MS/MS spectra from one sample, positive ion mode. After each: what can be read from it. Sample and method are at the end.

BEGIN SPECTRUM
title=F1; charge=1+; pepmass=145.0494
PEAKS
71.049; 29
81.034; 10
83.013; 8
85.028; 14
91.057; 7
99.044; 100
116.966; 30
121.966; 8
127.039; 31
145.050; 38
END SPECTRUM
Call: Ion formula C6H9O4+; adduct and structure open. Confidence 1.00. Elutes at 149 s.
Fragment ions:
  71.049 = C4H7O+ loss of C2H2O3
  81.034 = C5H5O+ loss of CH2O2 + H2O
  83.013 = C4H3O2+ loss of C2H6O2
  85.028 = C4H5O2+ loss of C2H4O2
  99.044 = C5H7O2+ loss of CH2O2
  127.039 = C6H7O3+ loss of H2O
  145.050 = precursor

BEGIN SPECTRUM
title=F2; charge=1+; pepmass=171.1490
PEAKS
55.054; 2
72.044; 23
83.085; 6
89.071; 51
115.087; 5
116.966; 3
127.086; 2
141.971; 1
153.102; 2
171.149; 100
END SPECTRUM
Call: Likely formula C9H18N2O ([M+H]+, ion C9H19N2O+). Confidence 0.94. Elutes at 146 s.
Ranked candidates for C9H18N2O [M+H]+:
  3-Cyclohexyl-1,1-dimethylurea, CN(C)C(=O)NC1CCCCC1: 0.19
  other: 0.81
Fragment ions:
  55.054 = C4H7+
  72.044 = C3H6NO+ loss of C6H13N
  83.085 = C6H11+ loss of C3H8N2O
  89.071 = C3H9N2O+ loss of C6H10
  115.087 = C5H11N2O+ loss of C4H8
  127.086 = C6H11N2O+ loss of C3H8
  171.149 = precursor

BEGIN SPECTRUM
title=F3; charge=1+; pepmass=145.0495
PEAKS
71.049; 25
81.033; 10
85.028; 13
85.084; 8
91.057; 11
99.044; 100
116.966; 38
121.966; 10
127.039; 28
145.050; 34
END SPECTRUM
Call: Ion formula C6H9O4+; adduct and structure open. Confidence 1.00. Elutes at 135 s.
Fragment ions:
  71.049 = C4H7O+ loss of C2H2O3
  81.033 = C5H5O+ loss of CH2O2 + H2O
  85.028 = C4H5O2+ loss of C2H4O2
  99.044 = C5H7O2+ loss of CH2O2
  127.039 = C6H7O3+ loss of H2O
  145.050 = precursor

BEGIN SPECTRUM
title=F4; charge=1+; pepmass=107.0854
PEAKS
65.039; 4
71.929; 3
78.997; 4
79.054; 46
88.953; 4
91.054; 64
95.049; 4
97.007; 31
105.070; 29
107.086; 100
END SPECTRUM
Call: Ion formula C8H11+; adduct and structure open. Confidence 1.00. Elutes at 144 s.
Ranked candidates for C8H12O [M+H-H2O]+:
  2,5-dimethylcyclohexa-2,4-dien-1-ol, CC1=CC=C(C)C(O)C1: 0.07
  1,5-dimethylcyclohexa-2,4-dien-1-ol, CC1=CC=CC(C)(O)C1: 0.06
  1,4-dimethylcyclohexa-2,4-dien-1-ol, CC1=CCC(C)(O)C=C1: 0.05
  other: 0.82
Fragment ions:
  65.039 = C5H5+ loss of C3H6
  79.054 = C6H7+ loss of C2H4
  91.054 = C7H7+ loss of CH4
  107.086 = precursor

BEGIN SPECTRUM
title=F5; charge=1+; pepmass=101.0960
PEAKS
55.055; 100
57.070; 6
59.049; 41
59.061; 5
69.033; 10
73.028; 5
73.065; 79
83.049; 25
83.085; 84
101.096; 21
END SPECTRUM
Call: Likely formula C6H12O ([M+H]+, ion C6H13O+). Confidence 0.79. Elutes at 151 s.
Fragment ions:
  55.055 = C4H7+ loss of C2H6O
  57.070 = C4H9+ loss of C2H4O
  59.049 = C3H7O+ loss of C3H6
  73.065 = C4H9O+ loss of C2H4
  83.085 = C6H11+ loss of H2O
  101.096 = precursor

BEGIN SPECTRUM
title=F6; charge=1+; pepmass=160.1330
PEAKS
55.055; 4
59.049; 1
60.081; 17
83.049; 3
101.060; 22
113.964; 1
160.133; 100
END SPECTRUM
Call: Ion formula C8H18NO2+; adduct and structure open. Confidence 1.00. Elutes at 150 s.
Fragment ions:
  55.055 = C4H7+
  60.081 = C3H10N+
  83.049 = C5H7O+ loss of C3H11NO
  101.060 = C5H9O2+ loss of C3H9N
  160.133 = precursor

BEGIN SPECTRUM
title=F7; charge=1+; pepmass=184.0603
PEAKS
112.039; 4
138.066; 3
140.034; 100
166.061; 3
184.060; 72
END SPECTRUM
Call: Likely formula C8H9NO4 ([M+H]+, ion C8H10NO4+). Likely class: Pyridines and derivatives. Confidence 0.96. Elutes at 139 s.
Ranked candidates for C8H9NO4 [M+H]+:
  O=C(OCCO)c1cccnc1O (in silico): 0.12
  O=C(OCCO)c1ncccc1O (in silico): 0.04
  other: 0.84
Fragment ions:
  112.039 = C5H6NO2+ loss of C3H4O2
  140.034 = C6H6NO3+ loss of C2H4O
  184.060 = precursor

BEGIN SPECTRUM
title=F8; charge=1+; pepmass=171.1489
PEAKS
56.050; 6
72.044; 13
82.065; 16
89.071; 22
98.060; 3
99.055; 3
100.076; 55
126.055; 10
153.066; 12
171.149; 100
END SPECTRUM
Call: Likely formula C9H18N2O ([M+H]+, ion C9H19N2O+). Confidence 0.94. Elutes at 166 s.
Fragment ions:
  56.050 = C3H6N+
  72.044 = C3H6NO+ loss of C6H13N
  82.065 = C5H8N+ loss of C4H11NO
  89.071 = C3H9N2O+ loss of C6H10
  98.060 = C5H8NO+ loss of C4H11N
  99.055 = C4H7N2O+ loss of C5H12
  100.076 = C5H10NO+ loss of C4H9N
  171.149 = precursor

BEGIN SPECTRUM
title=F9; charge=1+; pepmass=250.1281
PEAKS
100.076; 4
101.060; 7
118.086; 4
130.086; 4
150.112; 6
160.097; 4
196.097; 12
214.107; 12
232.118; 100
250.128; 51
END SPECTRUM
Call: Level 3: related to the [M+H]+ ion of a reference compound, CCNC(C=O)C(O)C(O)C(O)CO, with +C2H2O (+42.0106 Da). (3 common, 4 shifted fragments) That gives C10H19NO6 ([M+H]+). The scaffold is a hypothesis. Elutes at 155 s.
Fragment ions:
  100.076 = C5H10NO+
  130.086 = C6H12NO2+
  196.097 = C10H14NO3+ loss of 3 H2O
  214.107 = C10H16NO4+ loss of 2 H2O
  232.118 = C10H18NO5+ loss of H2O
  250.128 = precursor

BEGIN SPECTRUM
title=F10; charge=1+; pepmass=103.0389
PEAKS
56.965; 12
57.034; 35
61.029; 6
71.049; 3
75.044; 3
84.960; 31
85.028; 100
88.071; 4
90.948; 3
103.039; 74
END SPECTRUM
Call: Likely formula C4H6O3 ([M+H]+, ion C4H7O3+). Confidence 0.98. Elutes at 167 s.
Ranked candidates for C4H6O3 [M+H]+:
  Acetoacetic acid, CC(=O)CC(=O)O: 0.09
  O=C1CC(O)CO1: 0.06
  3,4-dihydroxybut-3-en-2-one, CC(=O)C(O)=CO: 0.05
  other: 0.80
Fragment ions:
  57.034 = C3H5O+ loss of CH2O2
  61.029 = C2H5O2+ loss of C2H2O
  85.028 = C4H5O2+ loss of H2O
  103.039 = precursor

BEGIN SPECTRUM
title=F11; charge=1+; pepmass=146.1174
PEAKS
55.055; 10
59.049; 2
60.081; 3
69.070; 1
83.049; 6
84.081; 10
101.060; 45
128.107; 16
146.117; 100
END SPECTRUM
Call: Ion formula C7H16NO2+; adduct and structure open. Confidence 1.00. Elutes at 156 s.
Fragment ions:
  55.055 = C4H7+ loss of C3H9NO2
  59.049 = C3H7O+ loss of C4H9NO
  60.081 = C3H10N+ loss of C4H6O2
  83.049 = C5H7O+ loss of C2H9NO
  84.081 = C5H10N+ loss of C2H6O2
  101.060 = C5H9O2+ loss of C2H7N
  128.107 = C7H14NO+ loss of H2O
  146.117 = precursor

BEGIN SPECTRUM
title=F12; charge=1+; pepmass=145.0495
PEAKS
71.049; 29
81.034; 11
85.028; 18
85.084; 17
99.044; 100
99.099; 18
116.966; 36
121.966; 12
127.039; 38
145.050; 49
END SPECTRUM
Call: Ion formula C6H9O4+; adduct and structure open. Confidence 1.00. Elutes at 142 s.
Fragment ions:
  71.049 = C4H7O+ loss of C2H2O3
  81.034 = C5H5O+ loss of CH2O2 + H2O
  85.028 = C4H5O2+ loss of C2H4O2
  99.044 = C5H7O2+ loss of CH2O2
  127.039 = C6H7O3+ loss of H2O
  145.050 = precursor

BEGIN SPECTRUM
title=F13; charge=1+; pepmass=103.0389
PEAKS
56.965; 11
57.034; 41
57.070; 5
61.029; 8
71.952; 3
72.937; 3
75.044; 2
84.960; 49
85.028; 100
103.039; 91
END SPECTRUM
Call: Likely formula C4H6O3 ([M+H]+, ion C4H7O3+). Confidence 0.99. Elutes at 152 s.
Ranked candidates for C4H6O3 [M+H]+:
  Acetoacetic acid, CC(=O)CC(=O)O: 0.09
  O=C1CC(O)CO1: 0.06
  3,4-dihydroxybut-3-en-2-one, CC(=O)C(O)=CO: 0.05
  other: 0.80
Fragment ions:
  57.034 = C3H5O+ loss of CH2O2
  61.029 = C2H5O2+ loss of C2H2O
  85.028 = C4H5O2+ loss of H2O
  103.039 = precursor

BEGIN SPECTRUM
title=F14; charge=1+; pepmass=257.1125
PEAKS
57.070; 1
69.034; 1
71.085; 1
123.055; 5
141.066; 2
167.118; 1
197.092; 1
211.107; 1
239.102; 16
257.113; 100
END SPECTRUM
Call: Ion formula C11H17N2O5+; adduct and structure open. Confidence 0.99. Elutes at 162 s.
Fragment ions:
  57.070 = C4H9+
  69.034 = C4H5O+
  123.055 = C6H7N2O+
  141.066 = C6H9N2O2+
  167.118 = C9H15N2O+ loss of C2H2O4
  197.092 = C9H13N2O3+ loss of C2H4O2
  211.107 = C10H15N2O3+ loss of CH2O2
  239.102 = C11H15N2O4+ loss of H2O
  257.113 = precursor

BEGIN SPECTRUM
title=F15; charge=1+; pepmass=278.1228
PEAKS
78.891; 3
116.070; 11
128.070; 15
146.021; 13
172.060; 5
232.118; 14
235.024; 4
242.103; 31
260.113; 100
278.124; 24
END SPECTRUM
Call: Likely formula C11H19NO7 ([M+H]+, ion C11H20NO7+). Likely class: Carboxylic acids and derivatives. Confidence 0.98. Elutes at 140 s.
Ranked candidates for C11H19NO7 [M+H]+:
  N-(1-Deoxy-1-fructosyl)proline, O=C(O)C1CCCN1CC1(O)OC(CO)C(O)C1O: 0.27
  O=C(O)C1CCCN1CC1(O)OCC(O)C(O)C1O: 0.16
  O=C(OCC1OC(O)C(O)C(O)C1O)C1CCCN1: 0.04
  O=CC(O)C(O)C(O)C(O)CN1CCCC1C(=O)O (in silico): 0.04
  other: 0.49
Fragment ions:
  116.070 = C5H10NO2+
  128.070 = C6H10NO2+
  172.060 = C7H10NO4+
  232.118 = C10H18NO5+ loss of CH2O2
  242.103 = C11H16NO5+ loss of 2 H2O
  260.113 = C11H18NO6+ loss of H2O
  278.124 = precursor

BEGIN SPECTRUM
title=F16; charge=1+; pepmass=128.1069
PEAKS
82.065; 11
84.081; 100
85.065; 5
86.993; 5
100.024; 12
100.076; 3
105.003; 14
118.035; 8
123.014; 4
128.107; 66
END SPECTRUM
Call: Ion formula C7H14NO+; adduct and structure open. Confidence 1.00. Elutes at 159 s.
Fragment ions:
  82.065 = C5H8N+ loss of C2H6O
  84.081 = C5H10N+ loss of C2H4O
  85.065 = C5H9O+ loss of C2H5N
  128.107 = precursor

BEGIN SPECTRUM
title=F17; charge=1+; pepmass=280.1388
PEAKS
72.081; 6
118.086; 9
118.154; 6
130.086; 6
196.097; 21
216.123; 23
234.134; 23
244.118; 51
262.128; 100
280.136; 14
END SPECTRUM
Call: Likely formula C11H21NO7 ([M+H]+, ion C11H22NO7+). Likely class: Carboxylic acids and derivatives. Confidence 0.98. Elutes at 169 s.
Ranked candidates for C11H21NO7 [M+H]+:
  CC(C)C(NCC(=O)C(O)C(O)C(O)CO)C(=O)O: 0.10
  N-(1-Deoxy-1-fructosyl)valine, CC(C)C(NCC1(O)OC(CO)C(O)C1O)C(=O)O: 0.08
  N-(1-deoxy-fructopyranos-1-yl)-valine betaine, CC(C)C(NCC1(O)OCC(O)C(O)C1O)C(=O)O: 0.08
  other: 0.74
Fragment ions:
  72.081 = C4H10N+
  118.086 = C5H12NO2+
  130.086 = C6H12NO2+
  196.097 = C10H14NO3+ loss of CH8O4
  216.123 = C10H18NO4+ loss of CH2O2 + H2O
  234.134 = C10H20NO5+ loss of CH2O2
  244.118 = C11H18NO5+ loss of 2 H2O
  262.128 = C11H20NO6+ loss of H2O
  280.136 = precursor

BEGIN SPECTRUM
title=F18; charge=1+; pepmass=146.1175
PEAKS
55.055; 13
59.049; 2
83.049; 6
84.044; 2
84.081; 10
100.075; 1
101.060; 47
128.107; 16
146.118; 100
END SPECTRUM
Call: Ion formula C7H16NO2+; adduct and structure open. Confidence 1.00. Elutes at 163 s.
Fragment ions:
  55.055 = C4H7+ loss of C3H9NO2
  83.049 = C5H7O+ loss of C2H9NO
  84.044 = C4H6NO+ loss of C3H10O
  84.081 = C5H10N+ loss of C2H6O2
  101.060 = C5H9O2+ loss of C2H7N
  128.107 = C7H14NO+ loss of H2O
  146.118 = precursor

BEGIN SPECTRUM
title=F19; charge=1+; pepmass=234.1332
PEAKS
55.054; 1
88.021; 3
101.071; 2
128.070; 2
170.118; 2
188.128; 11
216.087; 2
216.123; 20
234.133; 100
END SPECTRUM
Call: Likely formula C10H19NO5 ([M+H]+, ion C10H20NO5+). Likely class: Carboxylic acids and derivatives. Confidence 0.94. Elutes at 141 s.
Ranked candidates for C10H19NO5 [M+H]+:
  O=C(O)C1CCCN1CC(O)CC(O)CO (in silico): 0.16
  other: 0.84
Fragment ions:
  55.054 = C4H7+
  128.070 = C6H10NO2+
  170.118 = C9H16NO2+ loss of CH2O2 + H2O
  188.128 = C9H18NO3+ loss of CH2O2
  216.123 = C10H18NO4+ loss of H2O
  234.133 = precursor

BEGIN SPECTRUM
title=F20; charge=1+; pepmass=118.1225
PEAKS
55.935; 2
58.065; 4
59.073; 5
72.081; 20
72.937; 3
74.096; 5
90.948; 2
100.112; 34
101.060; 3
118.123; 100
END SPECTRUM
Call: Likely formula C6H15NO ([M+H]+, ion C6H16NO+). Confidence 0.93. Elutes at 143 s.
Ranked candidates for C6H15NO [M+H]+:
  N,N-Diethylethanolamine, CCN(CC)CCO: 0.36
  3-(ethylamino)butan-2-ol, CCNC(C)C(C)O: 0.07
  other: 0.57
Fragment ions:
  58.065 = C3H8N+ loss of C3H8O
  72.081 = C4H10N+ loss of C2H6O
  74.096 = C4H12N+ loss of C2H4O
  100.112 = C6H14N+ loss of H2O
  118.123 = precursor

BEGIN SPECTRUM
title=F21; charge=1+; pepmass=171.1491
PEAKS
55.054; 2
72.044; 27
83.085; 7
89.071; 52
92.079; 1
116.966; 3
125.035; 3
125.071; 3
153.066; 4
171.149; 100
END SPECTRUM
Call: Likely formula C9H18N2O ([M+H]+, ion C9H19N2O+). Confidence 0.96. Elutes at 139 s.
Ranked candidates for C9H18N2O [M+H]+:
  3-Cyclohexyl-1,1-dimethylurea, CN(C)C(=O)NC1CCCCC1: 0.40
  other: 0.60
Fragment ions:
  55.054 = C4H7+
  72.044 = C3H6NO+ loss of C6H13N
  83.085 = C6H11+ loss of C3H8N2O
  89.071 = C3H9N2O+ loss of C6H10
  171.149 = precursor

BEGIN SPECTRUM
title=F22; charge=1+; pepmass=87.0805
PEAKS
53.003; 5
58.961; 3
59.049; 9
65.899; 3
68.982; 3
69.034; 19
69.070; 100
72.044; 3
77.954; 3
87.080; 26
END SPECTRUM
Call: Likely formula C5H10O ([M+H]+, ion C5H11O+). Confidence 0.92. Elutes at 149 s.
Ranked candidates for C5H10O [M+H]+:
  2-methyl-3-buten-2-ol, C=CC(C)(C)O: 0.27
  Cyclopentanol, OC1CCCC1: 0.08
  2-Pentanone, CCCC(C)=O: 0.03
  Isovaleraldehyde, CC(C)CC=O: 0.03
  2-methylbutanal, CCC(C)C=O: 0.03
  other: 0.56
Fragment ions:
  59.049 = C3H7O+ loss of C2H4
  69.070 = C5H9+ loss of H2O
  87.080 = precursor

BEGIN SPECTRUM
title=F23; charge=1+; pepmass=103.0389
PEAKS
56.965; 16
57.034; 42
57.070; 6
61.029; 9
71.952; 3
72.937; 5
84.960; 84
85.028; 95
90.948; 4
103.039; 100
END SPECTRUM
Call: Likely formula C4H6O3 ([M+H]+, ion C4H7O3+). Confidence 0.99. Elutes at 145 s.
Ranked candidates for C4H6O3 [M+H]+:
  Acetoacetic acid, CC(=O)CC(=O)O: 0.09
  O=C1CC(O)CO1: 0.06
  3,4-dihydroxybut-3-en-2-one, CC(=O)C(O)=CO: 0.05
  other: 0.80
Fragment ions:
  57.034 = C3H5O+ loss of CH2O2
  61.029 = C2H5O2+ loss of C2H2O
  85.028 = C4H5O2+ loss of H2O
  103.039 = precursor

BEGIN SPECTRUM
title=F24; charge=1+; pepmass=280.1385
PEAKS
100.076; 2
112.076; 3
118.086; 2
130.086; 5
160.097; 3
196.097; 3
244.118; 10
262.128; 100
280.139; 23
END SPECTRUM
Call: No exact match. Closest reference: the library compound, CC(CO)NC(C=O)C(O)C(O)C(O)CO ([M+H]+ 238.1285), shifted by +42.0106 (+C2H2O). (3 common, 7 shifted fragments) That gives C11H21NO7 ([M+H]+). The link is tentative. Elutes at 147 s.
Fragment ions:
  100.076 = C5H10NO+
  112.076 = C6H10NO+
  118.086 = C5H12NO2+
  130.086 = C6H12NO2+
  160.097 = C7H14NO3+
  196.097 = C10H14NO3+ loss of CH8O4
  244.118 = C11H18NO5+ loss of 2 H2O
  262.128 = C11H20NO6+ loss of H2O
  280.139 = precursor

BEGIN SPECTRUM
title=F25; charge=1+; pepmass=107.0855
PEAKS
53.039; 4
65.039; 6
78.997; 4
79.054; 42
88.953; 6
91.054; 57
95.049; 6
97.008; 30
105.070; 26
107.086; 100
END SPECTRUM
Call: Ion formula C8H11+; adduct and structure open. Confidence 1.00. Elutes at 138 s.
Ranked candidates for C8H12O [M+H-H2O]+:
  2,5-dimethylcyclohexa-2,4-dien-1-ol, CC1=CC=C(C)C(O)C1: 0.07
  1,5-dimethylcyclohexa-2,4-dien-1-ol, CC1=CC=CC(C)(O)C1: 0.06
  1,4-dimethylcyclohexa-2,4-dien-1-ol, CC1=CCC(C)(O)C=C1: 0.05
  other: 0.82
Fragment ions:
  53.039 = C4H5+ loss of C4H6
  65.039 = C5H5+ loss of C3H6
  79.054 = C6H7+ loss of C2H4
  91.054 = C7H7+ loss of CH4
  107.086 = precursor

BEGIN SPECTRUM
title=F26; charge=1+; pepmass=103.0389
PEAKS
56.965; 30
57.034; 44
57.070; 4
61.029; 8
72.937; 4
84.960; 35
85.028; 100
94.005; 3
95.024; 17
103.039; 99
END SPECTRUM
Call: Likely formula C4H6O3 ([M+H]+, ion C4H7O3+). Confidence 0.98. Elutes at 159 s.
Ranked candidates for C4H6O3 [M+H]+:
  Acetoacetic acid, CC(=O)CC(=O)O: 0.09
  O=C1CC(O)CO1: 0.06
  3,4-dihydroxybut-3-en-2-one, CC(=O)C(O)=CO: 0.05
  other: 0.80
Fragment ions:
  57.034 = C3H5O+ loss of CH2O2
  61.029 = C2H5O2+ loss of C2H2O
  85.028 = C4H5O2+ loss of H2O
  103.039 = precursor

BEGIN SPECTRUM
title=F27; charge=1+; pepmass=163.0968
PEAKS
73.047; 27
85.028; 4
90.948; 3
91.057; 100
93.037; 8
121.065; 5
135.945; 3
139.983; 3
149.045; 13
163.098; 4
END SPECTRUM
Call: Not annotated. Elutes at 138 s.

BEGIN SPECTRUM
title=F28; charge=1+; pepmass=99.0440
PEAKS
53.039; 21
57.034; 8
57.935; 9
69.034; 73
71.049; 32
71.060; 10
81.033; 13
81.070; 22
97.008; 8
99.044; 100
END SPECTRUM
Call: Ion formula C5H7O2+; adduct and structure open. Confidence 0.99. Elutes at 160 s.
Fragment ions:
  53.039 = C4H5+ loss of CH2O2
  57.034 = C3H5O+ loss of C2H2O
  69.034 = C4H5O+ loss of CH2O
  71.049 = C4H7O+ loss of CO
  81.033 = C5H5O+ loss of H2O
  99.044 = precursor

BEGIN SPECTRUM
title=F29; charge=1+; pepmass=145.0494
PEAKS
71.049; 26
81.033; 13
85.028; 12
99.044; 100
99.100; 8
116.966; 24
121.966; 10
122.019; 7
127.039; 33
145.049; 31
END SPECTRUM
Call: Ion formula C6H9O4+; adduct and structure open. Confidence 1.00. Elutes at 157 s.
Fragment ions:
  71.049 = C4H7O+ loss of C2H2O3
  81.033 = C5H5O+ loss of CH2O2 + H2O
  85.028 = C4H5O2+ loss of C2H4O2
  99.044 = C5H7O2+ loss of CH2O2
  127.039 = C6H7O3+ loss of H2O
  145.049 = precursor

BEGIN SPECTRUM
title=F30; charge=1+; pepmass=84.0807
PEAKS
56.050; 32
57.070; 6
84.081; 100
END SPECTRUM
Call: Ion formula C5H10N+; adduct and structure open. Confidence 1.00. Elutes at 141 s.
Ranked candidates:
  Pentanenitrile, CCCCC#N as [M+H]+: 0.11
  piperidin-2-ol, OC1CCCCN1 as [M+H-H2O]+: 0.03
  piperidin-4-ol, OC1CCNCC1 as [M+H-H2O]+: 0.03
  Prolinol, OCC1CCCN1 as [M+H-H2O]+: 0.03
  Pentanamide, CCCCC(N)=O as [M+H-H2O]+: 0.03
  other: 0.77
Fragment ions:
  56.050 = C3H6N+ loss of C2H4
  57.070 = C4H9+ loss of HCN
  84.081 = precursor

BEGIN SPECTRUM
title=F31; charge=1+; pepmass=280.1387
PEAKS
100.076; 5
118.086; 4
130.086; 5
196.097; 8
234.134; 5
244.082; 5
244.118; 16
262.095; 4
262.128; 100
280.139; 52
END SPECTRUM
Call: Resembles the [M+H]+ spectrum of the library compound (CC(CO)NC(C=O)C(O)C(O)C(O)CO, m/z 238.1285); the precursor differs by +C2H2O. 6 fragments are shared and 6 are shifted. Likely C11H21NO7, observed as [M+H]+. The link is tentative. Elutes at 154 s.
Fragment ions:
  100.076 = C5H10NO+
  118.086 = C5H12NO2+
  130.086 = C6H12NO2+
  196.097 = C10H14NO3+ loss of CH8O4
  244.118 = C11H18NO5+ loss of 2 H2O
  262.128 = C11H20NO6+ loss of H2O
  280.139 = precursor

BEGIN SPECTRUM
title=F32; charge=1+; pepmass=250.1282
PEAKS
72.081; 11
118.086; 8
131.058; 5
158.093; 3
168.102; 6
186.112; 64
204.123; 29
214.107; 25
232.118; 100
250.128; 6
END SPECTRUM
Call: Likely formula C10H19NO6 ([M+H]+, ion C10H20NO6+). Confidence 0.98. Elutes at 169 s.
Ranked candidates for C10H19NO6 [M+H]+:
  CC(C)C(NCC1(O)OCC(O)C1O)C(=O)O (in silico): 0.14
  CC(C)C(NCC(=O)C(O)C(O)CO)C(=O)O: 0.13
  O=C(O)CCCCNCC1(O)OCC(O)C1O: 0.04
  other: 0.69
Fragment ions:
  72.081 = C4H10N+
  118.086 = C5H12NO2+
  168.102 = C9H14NO2+ loss of CH6O4
  186.112 = C9H16NO3+ loss of CH2O2 + H2O
  204.123 = C9H18NO4+ loss of CH2O2
  214.107 = C10H16NO4+ loss of 2 H2O
  232.118 = C10H18NO5+ loss of H2O
  250.128 = precursor

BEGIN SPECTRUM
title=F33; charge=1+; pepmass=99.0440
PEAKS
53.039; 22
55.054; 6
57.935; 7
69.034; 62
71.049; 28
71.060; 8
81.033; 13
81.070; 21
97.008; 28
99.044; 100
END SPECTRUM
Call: Ion formula C5H7O2+; adduct and structure open. Confidence 0.99. Elutes at 146 s.
Fragment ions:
  53.039 = C4H5+ loss of CH2O2
  55.054 = C4H7+ loss of CO2
  69.034 = C4H5O+ loss of CH2O
  71.049 = C4H7O+ loss of CO
  81.033 = C5H5O+ loss of H2O
  99.044 = precursor

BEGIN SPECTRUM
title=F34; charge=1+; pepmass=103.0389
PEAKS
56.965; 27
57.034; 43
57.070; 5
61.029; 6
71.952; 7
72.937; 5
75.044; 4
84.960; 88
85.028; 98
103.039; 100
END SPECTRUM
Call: Likely formula C4H6O3 ([M+H]+, ion C4H7O3+). Confidence 0.99. Elutes at 138 s.
Ranked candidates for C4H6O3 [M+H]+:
  Acetoacetic acid, CC(=O)CC(=O)O: 0.09
  O=C1CC(O)CO1: 0.06
  3,4-dihydroxybut-3-en-2-one, CC(=O)C(O)=CO: 0.05
  other: 0.80
Fragment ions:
  57.034 = C3H5O+ loss of CH2O2
  61.029 = C2H5O2+ loss of C2H2O
  75.044 = C3H7O2+ loss of CO
  85.028 = C4H5O2+ loss of H2O
  103.039 = precursor

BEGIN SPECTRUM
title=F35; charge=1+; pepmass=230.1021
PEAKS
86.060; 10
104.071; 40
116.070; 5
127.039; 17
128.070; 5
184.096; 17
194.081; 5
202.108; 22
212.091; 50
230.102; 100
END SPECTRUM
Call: Ion formula C10H16NO5+; adduct and structure open. Confidence 0.99. Elutes at 143 s.
Fragment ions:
  86.060 = C4H8NO+
  104.071 = C4H10NO2+
  116.070 = C5H10NO2+
  127.039 = C6H7O3+
  128.070 = C6H10NO2+
  184.096 = C9H14NO3+ loss of CH2O2
  194.081 = C10H12NO3+ loss of 2 H2O
  202.108 = C9H16NO4+ loss of CO
  212.091 = C10H14NO4+ loss of H2O
  230.102 = precursor

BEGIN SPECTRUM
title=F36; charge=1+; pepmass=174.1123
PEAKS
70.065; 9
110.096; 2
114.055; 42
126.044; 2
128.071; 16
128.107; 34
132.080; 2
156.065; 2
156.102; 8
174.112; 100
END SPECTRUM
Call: Likely formula C8H15NO3 ([M+H]+, ion C8H16NO3+). Confidence 0.93. Elutes at 141 s.
Fragment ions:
  70.065 = C4H8N+
  110.096 = C7H12N+ loss of CH2O2 + H2O
  114.055 = C5H8NO2+ loss of C3H8O
  128.071 = C6H10NO2+ loss of C2H6O
  128.107 = C7H14NO+ loss of CH2O2
  156.102 = C8H14NO2+ loss of H2O
  174.112 = precursor

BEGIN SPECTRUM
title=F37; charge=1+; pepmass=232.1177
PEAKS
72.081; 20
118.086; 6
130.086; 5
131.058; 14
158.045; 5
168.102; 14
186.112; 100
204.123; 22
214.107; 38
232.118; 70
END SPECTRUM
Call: Ion formula C10H18NO5+; adduct and structure open. Confidence 1.00. Elutes at 169 s.
Fragment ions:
  72.081 = C4H10N+
  118.086 = C5H12NO2+
  130.086 = C6H12NO2+
  158.045 = C6H8NO4+ loss of C4H10O
  168.102 = C9H14NO2+ loss of CH2O2 + H2O
  186.112 = C9H16NO3+ loss of CH2O2
  204.123 = C9H18NO4+ loss of CO
  214.107 = C10H16NO4+ loss of H2O
  232.118 = precursor

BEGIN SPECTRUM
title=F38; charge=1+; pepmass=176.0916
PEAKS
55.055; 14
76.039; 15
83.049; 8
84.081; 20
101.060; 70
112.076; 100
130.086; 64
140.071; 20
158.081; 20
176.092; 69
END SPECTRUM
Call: Likely formula C7H13NO4 ([M+H]+, ion C7H14NO4+). Confidence 0.95. Elutes at 154 s.
Fragment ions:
  55.055 = C4H7+
  76.039 = C2H6NO2+
  83.049 = C5H7O+ loss of C2H7NO3
  84.081 = C5H10N+ loss of C2H4O4
  101.060 = C5H9O2+ loss of C2H5NO2
  112.076 = C6H10NO+ loss of CH2O2 + H2O
  130.086 = C6H12NO2+ loss of CH2O2
  140.071 = C7H10NO2+ loss of 2 H2O
  158.081 = C7H12NO3+ loss of H2O
  176.092 = precursor

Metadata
Organism: Homo sapiens
Method: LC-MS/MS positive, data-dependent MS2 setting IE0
Extract: lyophilized
Material: stool
Treatment: vegan diet
Dataset: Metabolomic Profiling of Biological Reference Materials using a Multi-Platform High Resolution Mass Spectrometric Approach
